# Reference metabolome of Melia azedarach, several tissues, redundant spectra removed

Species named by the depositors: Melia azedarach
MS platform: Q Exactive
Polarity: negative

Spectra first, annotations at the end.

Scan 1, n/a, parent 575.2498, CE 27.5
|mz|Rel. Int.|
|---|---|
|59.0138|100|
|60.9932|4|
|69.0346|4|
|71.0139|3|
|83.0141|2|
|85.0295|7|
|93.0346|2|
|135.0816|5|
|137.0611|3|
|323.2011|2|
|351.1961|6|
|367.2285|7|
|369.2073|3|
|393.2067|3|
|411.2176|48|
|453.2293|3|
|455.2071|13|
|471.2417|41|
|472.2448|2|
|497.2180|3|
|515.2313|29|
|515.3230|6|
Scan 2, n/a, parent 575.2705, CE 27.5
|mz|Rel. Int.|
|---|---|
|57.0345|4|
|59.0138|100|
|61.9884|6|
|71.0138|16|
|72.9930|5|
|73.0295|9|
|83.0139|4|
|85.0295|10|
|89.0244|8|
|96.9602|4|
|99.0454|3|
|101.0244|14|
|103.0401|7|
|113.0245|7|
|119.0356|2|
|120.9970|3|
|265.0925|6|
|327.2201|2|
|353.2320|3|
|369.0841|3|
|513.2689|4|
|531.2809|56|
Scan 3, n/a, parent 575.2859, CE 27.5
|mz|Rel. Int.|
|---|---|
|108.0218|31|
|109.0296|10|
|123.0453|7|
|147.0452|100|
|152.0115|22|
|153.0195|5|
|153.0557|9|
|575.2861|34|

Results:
1 (575.2498): Composition C30H39O11-; not identified further.
Peak assignments: 59.0138 C2H3O2-; 69.0346 C4H5O-; 85.0295 C4H5O2-; 135.0816 C9H11O-; 367.2285 C24H31O3-; 411.2176 C25H31O5-; 471.2417 C27H35O7-; 515.2313 C28H35O9- (C2H4O2 lost)
2 (575.2705): Ion C27H43O13-, likely [M-H]- of C27H44O13; structure open.
Peak assignments: 57.0345 C3H5O-; 59.0138 C2H3O2-; 71.0138 C3H3O2-; 72.9930 C2HO3-; 73.0295 C3H5O2-; 85.0295 C4H5O2-; 89.0244 C3H5O3-; 101.0244 C4H5O3-; 103.0401 C4H7O3-; 113.0245 C5H5O3-; 531.2809 C26H43O11- (CO2 lost)
3 (575.2859): Ion C31H43O10-, likely [M-H]- of C31H44O10; structure open.
Peak assignments: 108.0218 C6H4O2-•; 109.0296 C6H5O2-; 123.0453 C7H7O2-; 147.0452 C9H7O2-; 152.0115 C7H4O4-•; 153.0195 C7H5O4-; 153.0557 C8H9O3-; 575.2861 precursor
